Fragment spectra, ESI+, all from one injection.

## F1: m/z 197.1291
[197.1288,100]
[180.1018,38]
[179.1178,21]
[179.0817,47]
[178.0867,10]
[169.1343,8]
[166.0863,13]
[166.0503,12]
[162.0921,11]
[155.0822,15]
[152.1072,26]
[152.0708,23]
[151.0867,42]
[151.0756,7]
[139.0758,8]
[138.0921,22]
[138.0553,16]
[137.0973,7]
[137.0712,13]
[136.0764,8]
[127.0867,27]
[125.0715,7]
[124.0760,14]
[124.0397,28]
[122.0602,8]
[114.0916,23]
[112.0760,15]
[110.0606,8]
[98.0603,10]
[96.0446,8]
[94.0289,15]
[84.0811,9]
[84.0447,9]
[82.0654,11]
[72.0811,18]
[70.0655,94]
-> Ion formula C10H17N2O2+; adduct and structure open. Confidence 0.97. Retention 66 s.
Annotated peaks: m/z 70.0655 C4H8N+ | m/z 72.0811 C4H10N+ | m/z 82.0654 C5H8N+ | m/z 84.0447 C4H6NO+ | m/z 84.0811 C5H10N+ | m/z 94.0289 C5H4NO+ | m/z 96.0446 C5H6NO+ | m/z 98.0603 C5H8NO+ (loss of C5H9NO) | m/z 110.0606 C6H8NO+ (loss of C4H9NO) | m/z 112.0760 C6H10NO+ (loss of C4H7NO) | m/z 114.0916 C6H12NO+ (loss of C4H5NO) | m/z 122.0602 C7H8NO+ (loss of C3H9NO) | m/z 124.0397 C6H6NO2+ (loss of C4H11N) | m/z 124.0760 C7H10NO+ (loss of C3H7NO) | m/z 125.0715 C6H9N2O+ (loss of C4H8O) | m/z 127.0867 C6H11N2O+ (loss of C4H6O) | m/z 136.0764 C8H10NO+ (loss of C2H7NO) | m/z 137.0712 C7H9N2O+ (loss of C3H8O) | m/z 137.0973 C9H13O+ (loss of CH4N2O) | m/z 138.0553 C7H8NO2+ (loss of C3H9N) | m/z 138.0921 C8H12NO+ (loss of C2H5NO) | m/z 139.0758 C8H11O2+ (loss of C2H6N2) | m/z 151.0756 C9H11O2+ (loss of CH6N2) | m/z 151.0867 C8H11N2O+ (loss of C2H6O) | m/z 152.0708 C8H10NO2+ (loss of C2H7N) | m/z 152.1072 C9H14NO+ (loss of CH3NO) | m/z 155.0822 C7H11N2O2+ (loss of C3H6) | m/z 162.0921 C10H12NO+ (loss of H2O + NH3) | m/z 166.0863 C9H12NO2+ (loss of CH5N) | m/z 169.1343 C9H17N2O+ (loss of CO) | m/z 179.1178 C10H15N2O+ (loss of H2O) | m/z 180.1018 C10H14NO2+ (loss of NH3) | m/z 197.1288 C10H17N2O2+ (precursor)

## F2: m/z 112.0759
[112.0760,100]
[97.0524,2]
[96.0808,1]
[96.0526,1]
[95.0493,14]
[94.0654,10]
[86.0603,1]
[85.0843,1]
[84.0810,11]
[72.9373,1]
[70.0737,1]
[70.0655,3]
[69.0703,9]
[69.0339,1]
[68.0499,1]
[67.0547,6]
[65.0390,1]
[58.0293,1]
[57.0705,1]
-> Ion formula C6H10NO+; adduct and structure open. Confidence 1.00. Retention 68 s.
Annotated peaks: m/z 57.0705 C4H9+ (loss of C2HNO) | m/z 58.0293 C2H4NO+ (loss of C4H6) | m/z 65.0390 C5H5+ (loss of CH5NO) | m/z 67.0547 C5H7+ (loss of CH3NO) | m/z 69.0339 C4H5O+ (loss of C2H5N) | m/z 69.0703 C5H9+ (loss of HNCO) | m/z 70.0655 C4H8N+ (loss of C2H2O) | m/z 84.0810 C5H10N+ (loss of CO) | m/z 86.0603 C4H8NO+ (loss of C2H2) | m/z 94.0654 C6H8N+ (loss of H2O) | m/z 95.0493 C6H7O+ (loss of NH3) | m/z 112.0760 C6H10NO+ (precursor)

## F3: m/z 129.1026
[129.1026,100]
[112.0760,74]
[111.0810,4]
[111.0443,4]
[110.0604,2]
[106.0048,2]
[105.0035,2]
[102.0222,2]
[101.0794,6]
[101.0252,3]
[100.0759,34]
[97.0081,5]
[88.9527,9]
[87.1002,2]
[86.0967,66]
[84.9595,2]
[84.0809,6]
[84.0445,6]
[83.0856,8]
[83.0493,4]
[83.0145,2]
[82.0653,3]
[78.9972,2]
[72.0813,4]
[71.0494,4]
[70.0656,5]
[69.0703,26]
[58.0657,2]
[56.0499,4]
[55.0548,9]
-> Ion formula C6H13N2O+; adduct and structure open. Confidence 1.00. Retention 69 s.
Annotated peaks: m/z 55.0548 C4H7+ (loss of C2H6N2O) | m/z 56.0499 C3H6N+ (loss of C3H7NO) | m/z 69.0703 C5H9+ (loss of CH4N2O) | m/z 70.0656 C4H8N+ (loss of C2H5NO) | m/z 71.0494 C4H7O+ (loss of C2H6N2) | m/z 72.0813 C4H10N+ (loss of C2H3NO) | m/z 82.0653 C5H8N+ (loss of CH5NO) | m/z 83.0493 C5H7O+ (loss of CH6N2) | m/z 84.0445 C4H6NO+ (loss of C2H7N) | m/z 84.0809 C5H10N+ (loss of CH3NO) | m/z 86.0967 C5H12N+ (loss of HNCO) | m/z 100.0759 C5H10NO+ (loss of CH3N) | m/z 112.0760 C6H10NO+ (loss of NH3) | m/z 129.1026 C6H13N2O+ (precursor)

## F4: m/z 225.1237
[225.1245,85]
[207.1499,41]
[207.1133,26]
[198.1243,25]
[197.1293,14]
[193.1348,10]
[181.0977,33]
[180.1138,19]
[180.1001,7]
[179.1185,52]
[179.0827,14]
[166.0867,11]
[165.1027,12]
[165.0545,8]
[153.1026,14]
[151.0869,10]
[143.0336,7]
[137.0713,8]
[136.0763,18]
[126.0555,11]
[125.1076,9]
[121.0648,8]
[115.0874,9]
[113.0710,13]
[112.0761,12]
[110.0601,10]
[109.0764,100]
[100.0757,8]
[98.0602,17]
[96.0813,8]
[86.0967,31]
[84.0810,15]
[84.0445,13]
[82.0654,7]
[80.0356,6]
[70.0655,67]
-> Ion formula C11H17N2O3+; adduct and structure open. Confidence 1.00. Retention 69 s.
Annotated peaks: m/z 70.0655 C4H8N+ | m/z 82.0654 C5H8N+ | m/z 84.0445 C4H6NO+ | m/z 84.0810 C5H10N+ | m/z 86.0967 C5H12N+ | m/z 96.0813 C6H10N+ | m/z 98.0602 C5H8NO+ | m/z 100.0757 C5H10NO+ | m/z 109.0764 C6H9N2+ | m/z 110.0601 C6H8NO+ | m/z 112.0761 C6H10NO+ | m/z 113.0710 C5H9N2O+ | m/z 115.0874 C5H11N2O+ | m/z 121.0648 C8H9O+ | m/z 125.1076 C7H13N2+ | m/z 126.0555 C6H8NO2+ (loss of C5H9NO) | m/z 136.0763 C8H10NO+ (loss of C3H7NO2) | m/z 137.0713 C7H9N2O+ (loss of C4H8O2) | m/z 151.0869 C8H11N2O+ (loss of C3H6O2) | m/z 153.1026 C8H13N2O+ (loss of C3H4O2) | m/z 165.0545 C9H9O3+ (loss of C2H8N2) | m/z 165.1027 C9H13N2O+ (loss of C2H4O2) | m/z 166.0867 C9H12NO2+ (loss of C2H5NO) | m/z 179.0827 C9H11N2O2+ (loss of C2H6O) | m/z 179.1185 C10H15N2O+ (loss of CH2O2) | m/z 181.0977 C9H13N2O2+ (loss of C2H4O) | m/z 197.1293 C10H17N2O2+ (loss of CO) | m/z 207.1133 C11H15N2O2+ (loss of H2O) | m/z 225.1245 C11H17N2O3+ (precursor)

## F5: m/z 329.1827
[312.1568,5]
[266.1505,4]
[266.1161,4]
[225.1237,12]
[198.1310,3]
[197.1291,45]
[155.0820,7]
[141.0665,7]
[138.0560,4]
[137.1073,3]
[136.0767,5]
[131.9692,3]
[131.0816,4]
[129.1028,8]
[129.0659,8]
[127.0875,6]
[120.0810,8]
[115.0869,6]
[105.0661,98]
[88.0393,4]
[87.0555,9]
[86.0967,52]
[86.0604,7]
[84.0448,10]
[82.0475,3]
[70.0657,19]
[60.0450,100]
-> Ion C14H25N4O5+, likely [M+H]+ of C14H24N4O5; structure open. Confidence 0.89. Retention 70 s.
Candidates for C14H24N4O5 [M+H]+, with the chance of each: CC(C)CC(NC(=O)C1CCC(=O)N1)C(=O)NC(CO)C(N)=O (in silico) (10%) | not listed (90%)
Annotated peaks: m/z 60.0450 C2H6NO+ | m/z 70.0657 C4H8N+ | m/z 84.0448 C4H6NO+ | m/z 86.0604 C4H8NO+ | m/z 86.0967 C5H12N+ | m/z 87.0555 C3H7N2O+ | m/z 105.0661 C3H9N2O2+ | m/z 115.0869 C5H11N2O+ | m/z 120.0810 C8H10N+ | m/z 127.0875 C6H11N2O+ | m/z 129.0659 C5H9N2O2+ | m/z 129.1028 C6H13N2O+ | m/z 136.0767 C8H10NO+ | m/z 141.0665 C6H9N2O2+ | m/z 155.0820 C7H11N2O2+ | m/z 197.1291 C10H17N2O2+ | m/z 225.1237 C11H17N2O3+ | m/z 266.1505 C13H20N3O3+ (loss of CH5NO2) | m/z 312.1568 C14H22N3O5+ (loss of NH3)

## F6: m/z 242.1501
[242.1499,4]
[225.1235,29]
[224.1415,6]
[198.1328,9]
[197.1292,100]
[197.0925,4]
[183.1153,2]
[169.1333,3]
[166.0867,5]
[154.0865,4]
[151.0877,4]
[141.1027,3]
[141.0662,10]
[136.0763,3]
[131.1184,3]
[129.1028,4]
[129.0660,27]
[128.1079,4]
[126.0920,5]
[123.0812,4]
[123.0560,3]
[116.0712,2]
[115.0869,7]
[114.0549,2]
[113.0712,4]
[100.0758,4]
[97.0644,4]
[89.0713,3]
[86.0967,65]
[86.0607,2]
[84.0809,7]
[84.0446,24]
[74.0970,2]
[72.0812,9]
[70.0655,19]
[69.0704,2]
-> Ion C11H20N3O3+, likely [M+H]+ of C11H19N3O3; structure open. Likely class: Carboxylic acids and derivatives. Confidence 0.71. Retention 71 s.
Candidates for C11H19N3O3 [M+H]+, with the chance of each: CC(C)CC1NC(=O)C(CCC(N)=O)NC1=O (50%) | CC(C)CC(NC(=O)C1CCC(=O)N1)C(N)=O (14%) | not listed (36%)
Annotated peaks: m/z 70.0655 C4H8N+ | m/z 72.0812 C4H10N+ | m/z 84.0446 C4H6NO+ | m/z 84.0809 C5H10N+ | m/z 86.0967 C5H12N+ | m/z 100.0758 C5H10NO+ | m/z 113.0712 C5H9N2O+ | m/z 115.0869 C5H11N2O+ | m/z 126.0920 C7H12NO+ | m/z 129.0660 C5H9N2O2+ | m/z 141.0662 C6H9N2O2+ | m/z 154.0865 C8H12NO2+ (loss of C3H8N2O) | m/z 166.0867 C9H12NO2+ (loss of C2H8N2O) | m/z 197.1292 C10H17N2O2+ (loss of CH3NO) | m/z 225.1235 C11H17N2O3+ (loss of NH3) | m/z 242.1499 C11H20N3O3+ (precursor)

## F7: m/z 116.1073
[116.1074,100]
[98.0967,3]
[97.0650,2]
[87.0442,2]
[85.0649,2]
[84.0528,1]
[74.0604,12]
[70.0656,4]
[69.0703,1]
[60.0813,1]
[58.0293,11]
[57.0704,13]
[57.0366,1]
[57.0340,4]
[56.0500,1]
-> Ion formula C6H14NO+; adduct and structure open. Confidence 1.00. Retention 72 s.
Annotated peaks: m/z 56.0500 C3H6N+ (loss of C3H8O) | m/z 57.0340 C3H5O+ (loss of C3H9N) | m/z 57.0704 C4H9+ (loss of C2H5NO) | m/z 58.0293 C2H4NO+ (loss of C4H10) | m/z 60.0813 C3H10N+ (loss of C3H4O) | m/z 69.0703 C5H9+ (loss of CH5NO) | m/z 70.0656 C4H8N+ (loss of C2H6O) | m/z 74.0604 C3H8NO+ (loss of C3H6) | m/z 85.0649 C5H9O+ (loss of CH5N) | m/z 98.0967 C6H12N+ (loss of H2O) | m/z 116.1074 C6H14NO+ (precursor)

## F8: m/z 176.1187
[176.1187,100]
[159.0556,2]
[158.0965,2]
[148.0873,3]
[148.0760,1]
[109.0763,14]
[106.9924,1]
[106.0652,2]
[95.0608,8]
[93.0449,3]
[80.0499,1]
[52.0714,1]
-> Ion formula C10H14N3+; adduct and structure open. Confidence 0.96. Retention 72 s.
Annotated peaks: m/z 80.0499 C5H6N+ (loss of C5H8N2) | m/z 93.0449 C5H5N2+ (loss of C5H9N) | m/z 95.0608 C5H7N2+ (loss of C5H7N) | m/z 106.0652 C7H8N+ (loss of C3H6N2) | m/z 109.0763 C6H9N2+ (loss of C4H5N) | m/z 148.0873 C8H10N3+ (loss of C2H4) | m/z 176.1187 C10H14N3+ (precursor)

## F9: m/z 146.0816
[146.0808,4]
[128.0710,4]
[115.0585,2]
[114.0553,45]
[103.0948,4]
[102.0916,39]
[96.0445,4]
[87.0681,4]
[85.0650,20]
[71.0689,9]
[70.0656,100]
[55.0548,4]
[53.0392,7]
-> Ion formula C6H12NO3+; adduct and structure open. Confidence 1.00. Retention 73 s.
Annotated peaks: m/z 53.0392 C4H5+ (loss of C2H7NO3) | m/z 55.0548 C4H7+ (loss of C2H5NO3) | m/z 70.0656 C4H8N+ (loss of C2H4O3) | m/z 85.0650 C5H9O+ (loss of CH3NO2) | m/z 96.0445 C5H6NO+ (loss of CH6O2) | m/z 102.0916 C5H12NO+ (loss of CO2) | m/z 114.0553 C5H8NO2+ (loss of CH4O) | m/z 146.0808 C6H12NO3+ (precursor)

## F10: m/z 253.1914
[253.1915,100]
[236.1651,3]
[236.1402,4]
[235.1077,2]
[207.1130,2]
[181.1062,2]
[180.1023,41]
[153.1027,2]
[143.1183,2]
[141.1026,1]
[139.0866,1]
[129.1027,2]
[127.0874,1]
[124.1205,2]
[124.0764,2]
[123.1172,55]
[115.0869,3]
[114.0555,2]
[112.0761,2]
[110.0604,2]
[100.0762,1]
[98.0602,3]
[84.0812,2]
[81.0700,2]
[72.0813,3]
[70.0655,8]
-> Ion C14H25N2O2+, likely [M+H]+ of C14H24N2O2; structure open. Confidence 0.86. Retention 74 s.
Candidates for C14H24N2O2 [M+H]+, with the chance of each: 1-(2,2,6,6-tetramethylpiperidin-4-yl)piperidine-2,6-dione, CC1(C)CC(N2C(=O)CCCC2=O)CC(C)(C)N1 (13%) | CC1CC(=O)N(C2CC(C)(C)NC(C)(C)C2)C1=O (12%) | not listed (75%)
Annotated peaks: m/z 70.0655 C4H8N+ | m/z 72.0813 C4H10N+ | m/z 98.0602 C5H8NO+ | m/z 112.0761 C6H10NO+ | m/z 115.0869 C5H11N2O+ | m/z 123.1172 C9H15+ | m/z 180.1023 C10H14NO2+ (loss of C4H11N) | m/z 236.1651 C14H22NO2+ (loss of NH3) | m/z 253.1915 C14H25N2O2+ (precursor)

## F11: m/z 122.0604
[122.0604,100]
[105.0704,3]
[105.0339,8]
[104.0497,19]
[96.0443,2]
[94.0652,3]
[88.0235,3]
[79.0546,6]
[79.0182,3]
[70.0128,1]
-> Ion C7H8NO+, likely [M+H]+ of C7H7NO; structure open. Confidence 0.99. Retention 77 s.
Annotated peaks: m/z 79.0182 C5H3O+ (loss of C2H5N) | m/z 79.0546 C6H7+ (loss of HNCO) | m/z 94.0652 C6H8N+ (loss of CO) | m/z 96.0443 C5H6NO+ (loss of C2H2) | m/z 104.0497 C7H6N+ (loss of H2O) | m/z 105.0339 C7H5O+ (loss of NH3) | m/z 122.0604 C7H8NO+ (precursor)

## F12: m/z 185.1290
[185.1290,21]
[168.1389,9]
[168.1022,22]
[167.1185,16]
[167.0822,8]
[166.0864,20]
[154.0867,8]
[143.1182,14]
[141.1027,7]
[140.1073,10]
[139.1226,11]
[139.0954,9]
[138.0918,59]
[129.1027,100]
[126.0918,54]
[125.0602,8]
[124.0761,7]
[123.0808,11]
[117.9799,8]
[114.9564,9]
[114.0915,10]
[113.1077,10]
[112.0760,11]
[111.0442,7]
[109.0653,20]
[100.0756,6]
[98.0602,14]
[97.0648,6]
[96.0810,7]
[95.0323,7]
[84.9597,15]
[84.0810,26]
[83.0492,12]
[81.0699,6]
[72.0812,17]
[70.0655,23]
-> Ion formula C9H17N2O2+; adduct and structure open. Confidence 0.99. Retention 77 s.
Annotated peaks: m/z 70.0655 C4H8N+ | m/z 72.0812 C4H10N+ | m/z 81.0699 C6H9+ | m/z 83.0492 C5H7O+ | m/z 84.0810 C5H10N+ | m/z 96.0810 C6H10N+ (loss of C3H7NO2) | m/z 97.0648 C6H9O+ (loss of C3H8N2O) | m/z 98.0602 C5H8NO+ (loss of C4H9NO) | m/z 100.0756 C5H10NO+ (loss of C4H7NO) | m/z 109.0653 C7H9O+ (loss of C2H8N2O) | m/z 111.0442 C6H7O2+ (loss of C3H10N2) | m/z 112.0760 C6H10NO+ (loss of C3H7NO) | m/z 113.1077 C6H13N2+ (loss of C3H4O2) | m/z 114.0915 C6H12NO+ (loss of C3H5NO) | m/z 124.0761 C7H10NO+ (loss of C2H7NO) | m/z 125.0602 C7H9O2+ (loss of C2H8N2) | m/z 126.0918 C7H12NO+ (loss of C2H5NO) | m/z 129.1027 C6H13N2O+ (loss of C3H4O) | m/z 138.0918 C8H12NO+ (loss of CH5NO) | m/z 139.1226 C8H15N2+ (loss of CH2O2) | m/z 140.1073 C8H14NO+ (loss of CH3NO) | m/z 141.1027 C7H13N2O+ (loss of C2H4O) | m/z 143.1182 C7H15N2O+ (loss of C2H2O) | m/z 154.0867 C8H12NO2+ (loss of CH5N) | m/z 167.1185 C9H15N2O+ (loss of H2O) | m/z 168.1022 C9H14NO2+ (loss of NH3) | m/z 185.1290 C9H17N2O2+ (precursor)

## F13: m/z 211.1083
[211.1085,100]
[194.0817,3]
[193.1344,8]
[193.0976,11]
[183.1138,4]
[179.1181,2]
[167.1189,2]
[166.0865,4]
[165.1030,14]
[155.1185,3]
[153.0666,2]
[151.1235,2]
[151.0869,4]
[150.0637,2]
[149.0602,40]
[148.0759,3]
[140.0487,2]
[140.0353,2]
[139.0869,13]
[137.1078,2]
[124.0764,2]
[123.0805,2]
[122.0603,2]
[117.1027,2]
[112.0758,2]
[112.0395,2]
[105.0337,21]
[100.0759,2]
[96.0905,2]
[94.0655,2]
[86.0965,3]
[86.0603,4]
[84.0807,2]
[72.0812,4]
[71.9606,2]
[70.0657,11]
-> Ion C10H15N2O3+, likely [M+H]+ of C10H14N2O3; structure open. Confidence 0.74. Retention 78 s.
Candidates for C10H14N2O3 [M+H]+, with the chance of each: Cyclic-Pro-hyp, O=C1C2CC(O)CN2C(=O)C2CCCN12 (4%) | 3-methyl-2-(1H-pyrrole-2-carbonylamino)butanoic acid, CC(C)C(NC(=O)c1ccc[nH]1)C(=O)O (4%) | Pelopurin A, O=C1C2CCCN2C(=O)C2(O)CCCN12 (3%) | not listed (89%)
Annotated peaks: m/z 70.0657 C4H8N+ | m/z 72.0812 C4H10N+ | m/z 84.0807 C5H10N+ | m/z 86.0603 C4H8NO+ | m/z 86.0965 C5H12N+ | m/z 94.0655 C6H8N+ | m/z 100.0759 C5H10NO+ | m/z 105.0337 C7H5O+ | m/z 112.0395 C5H6NO2+ (loss of C5H9NO) | m/z 112.0758 C6H10NO+ (loss of C4H5NO2) | m/z 122.0603 C7H8NO+ (loss of C3H7NO2) | m/z 124.0764 C7H10NO+ (loss of C3H5NO2) | m/z 137.1078 C8H13N2+ (loss of C2H2O3) | m/z 139.0869 C7H11N2O+ (loss of C3H4O2) | m/z 140.0353 C6H6NO3+ (loss of C4H9N) | m/z 148.0759 C9H10NO+ (loss of CH5NO2) | m/z 149.0602 C9H9O2+ (loss of CH6N2O) | m/z 151.0869 C8H11N2O+ (loss of C2H4O2) | m/z 153.0666 C7H9N2O2+ (loss of C3H6O) | m/z 155.1185 C8H15N2O+ (loss of C2O2) | m/z 165.1030 C9H13N2O+ (loss of CH2O2) | m/z 166.0865 C9H12NO2+ (loss of CH3NO) | m/z 167.1189 C9H15N2O+ (loss of CO2) | m/z 183.1138 C9H15N2O2+ (loss of CO) | m/z 193.0976 C10H13N2O2+ (loss of H2O) | m/z 194.0817 C10H12NO3+ (loss of NH3) | m/z 211.1085 C10H15N2O3+ (precursor)

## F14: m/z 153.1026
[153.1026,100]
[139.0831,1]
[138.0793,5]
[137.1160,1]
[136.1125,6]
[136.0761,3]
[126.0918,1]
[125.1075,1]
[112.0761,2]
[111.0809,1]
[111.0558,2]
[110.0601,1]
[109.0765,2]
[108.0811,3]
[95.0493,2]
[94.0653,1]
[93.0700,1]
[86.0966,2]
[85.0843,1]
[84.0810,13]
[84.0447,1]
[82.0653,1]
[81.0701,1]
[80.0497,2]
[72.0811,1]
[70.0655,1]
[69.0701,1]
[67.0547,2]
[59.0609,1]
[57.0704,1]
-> Ion C8H13N2O+, likely [M+H]+ of C8H12N2O; structure open. Confidence 0.95. Retention 82 s.
Annotated peaks: m/z 57.0704 C4H9+ (loss of C4H4N2O) | m/z 59.0609 C2H7N2+ (loss of C6H6O) | m/z 67.0547 C5H7+ (loss of C3H6N2O) | m/z 69.0701 C5H9+ (loss of C3H4N2O) | m/z 70.0655 C4H8N+ (loss of C4H5NO) | m/z 72.0811 C4H10N+ (loss of C4H3NO) | m/z 80.0497 C5H6N+ (loss of C3H7NO) | m/z 81.0701 C6H9+ (loss of C2H4N2O) | m/z 82.0653 C5H8N+ (loss of C3H5NO) | m/z 84.0447 C4H6NO+ (loss of C4H7N) | m/z 84.0810 C5H10N+ (loss of C3H3NO) | m/z 86.0966 C5H12N+ (loss of C3HNO) | m/z 93.0700 C7H9+ (loss of CH4N2O) | m/z 94.0653 C6H8N+ (loss of C2H5NO) | m/z 95.0493 C6H7O+ (loss of C2H6N2) | m/z 108.0811 C7H10N+ (loss of CH3NO) | m/z 109.0765 C6H9N2+ (loss of C2H4O) | m/z 110.0601 C6H8NO+ (loss of C2H5N) | m/z 111.0558 C5H7N2O+ (loss of C3H6) | m/z 112.0761 C6H10NO+ (loss of C2H3N) | m/z 125.1075 C7H13N2+ (loss of CO) | m/z 126.0918 C7H12NO+ (loss of HCN) | m/z 136.0761 C8H10NO+ (loss of NH3) | m/z 138.0793 C7H10N2O+• | m/z 153.1026 C8H13N2O+ (precursor)

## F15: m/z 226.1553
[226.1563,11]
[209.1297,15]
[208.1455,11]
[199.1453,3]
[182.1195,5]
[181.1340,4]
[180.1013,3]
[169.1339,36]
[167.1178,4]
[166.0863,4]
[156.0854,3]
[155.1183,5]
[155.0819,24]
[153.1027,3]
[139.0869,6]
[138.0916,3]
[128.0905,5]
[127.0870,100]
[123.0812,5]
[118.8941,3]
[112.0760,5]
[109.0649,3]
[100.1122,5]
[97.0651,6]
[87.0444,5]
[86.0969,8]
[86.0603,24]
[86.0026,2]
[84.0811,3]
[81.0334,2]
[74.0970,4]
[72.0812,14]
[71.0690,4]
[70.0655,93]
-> Ion C11H20N3O2+, likely [M+H]+ of C11H19N3O2; structure open. Likely class: Carboxylic acids and derivatives. Confidence 0.94. Retention 84 s.
Candidates for C11H19N3O2 [M+H]+, with the chance of each: NCC(=O)N1CCCC1C(=O)N1CCCC1 (in silico) (19%) | not listed (81%)
Annotated peaks: m/z 70.0655 C4H8N+ | m/z 72.0812 C4H10N+ | m/z 74.0970 C4H12N+ | m/z 86.0603 C4H8NO+ | m/z 86.0969 C5H12N+ | m/z 87.0444 C4H7O2+ | m/z 97.0651 C6H9O+ | m/z 100.1122 C6H14N+ | m/z 112.0760 C6H10NO+ | m/z 127.0870 C6H11N2O+ (loss of C5H9NO) | m/z 139.0869 C7H11N2O+ (loss of C4H9NO) | m/z 155.0819 C7H11N2O2+ (loss of C4H9N) | m/z 155.1183 C8H15N2O+ (loss of C3H5NO) | m/z 167.1178 C9H15N2O+ (loss of C2H5NO) | m/z 169.1339 C9H17N2O+ (loss of C2H3NO) | m/z 181.1340 C10H17N2O+ (loss of CH3NO) | m/z 208.1455 C11H18N3O+ (loss of H2O) | m/z 209.1297 C11H17N2O2+ (loss of NH3) | m/z 226.1563 C11H20N3O2+ (precursor)

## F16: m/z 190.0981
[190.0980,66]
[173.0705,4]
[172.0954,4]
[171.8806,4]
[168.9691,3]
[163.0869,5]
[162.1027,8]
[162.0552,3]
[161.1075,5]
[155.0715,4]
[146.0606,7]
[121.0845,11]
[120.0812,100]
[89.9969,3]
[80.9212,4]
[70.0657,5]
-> Ion formula C10H12N3O+; adduct and structure open. Confidence 0.90. Retention 85 s.
Annotated peaks: m/z 70.0657 C4H8N+ | m/z 120.0812 C8H10N+ (loss of C2H2N2O) | m/z 146.0606 C9H8NO+ (loss of CH4N2) | m/z 162.1027 C9H12N3+ (loss of CO) | m/z 163.0869 C9H11N2O+ (loss of HCN) | m/z 173.0705 C10H9N2O+ (loss of NH3) | m/z 190.0980 C10H12N3O+ (precursor)

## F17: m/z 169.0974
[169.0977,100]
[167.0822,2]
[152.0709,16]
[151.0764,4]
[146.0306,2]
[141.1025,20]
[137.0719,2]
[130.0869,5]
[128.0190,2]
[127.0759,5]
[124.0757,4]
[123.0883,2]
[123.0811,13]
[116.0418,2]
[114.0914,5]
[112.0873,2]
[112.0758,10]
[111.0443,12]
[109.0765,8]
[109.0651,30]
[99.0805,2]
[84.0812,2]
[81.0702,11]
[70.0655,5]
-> Ion formula C8H13N2O2+; adduct and structure open. Confidence 1.00. Retention 86 s.
Annotated peaks: m/z 70.0655 C4H8N+ (loss of C4H5NO2) | m/z 81.0702 C6H9+ (loss of C2H4N2O2) | m/z 84.0812 C5H10N+ (loss of C3H3NO2) | m/z 99.0805 C6H11O+ (loss of C2H2N2O) | m/z 109.0651 C7H9O+ (loss of CH4N2O) | m/z 109.0765 C6H9N2+ (loss of C2H4O2) | m/z 111.0443 C6H7O2+ (loss of C2H6N2) | m/z 112.0758 C6H10NO+ (loss of C2H3NO) | m/z 114.0914 C6H12NO+ (loss of C2HNO) | m/z 124.0757 C7H10NO+ (loss of CH3NO) | m/z 127.0759 C7H11O2+ (loss of CH2N2) | m/z 130.0869 C6H12NO2+ (loss of C2HN) | m/z 137.0719 C7H9N2O+ (loss of CH4O) | m/z 141.1025 C7H13N2O+ (loss of CO) | m/z 152.0709 C8H10NO2+ (loss of NH3) | m/z 169.0977 C8H13N2O2+ (precursor)

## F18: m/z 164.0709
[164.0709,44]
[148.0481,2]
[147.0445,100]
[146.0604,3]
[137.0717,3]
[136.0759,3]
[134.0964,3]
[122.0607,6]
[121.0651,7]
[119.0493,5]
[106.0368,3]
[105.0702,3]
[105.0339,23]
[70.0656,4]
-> Ion formula C9H10NO2+; adduct and structure open. Confidence 1.00. Retention 87 s.
Annotated peaks: m/z 105.0339 C7H5O+ (loss of C2H5NO) | m/z 119.0493 C8H7O+ (loss of CH3NO) | m/z 121.0651 C8H9O+ (loss of HNCO) | m/z 122.0607 C7H8NO+ (loss of C2H2O) | m/z 147.0445 C9H7O2+ (loss of NH3) | m/z 164.0709 C9H10NO2+ (precursor)

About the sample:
Source: Homo sapiens
Acquired on: Q Exactive
Sample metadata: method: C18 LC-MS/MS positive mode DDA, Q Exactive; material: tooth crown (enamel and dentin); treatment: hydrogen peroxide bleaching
Data set: phase 3 300 human teeth samples
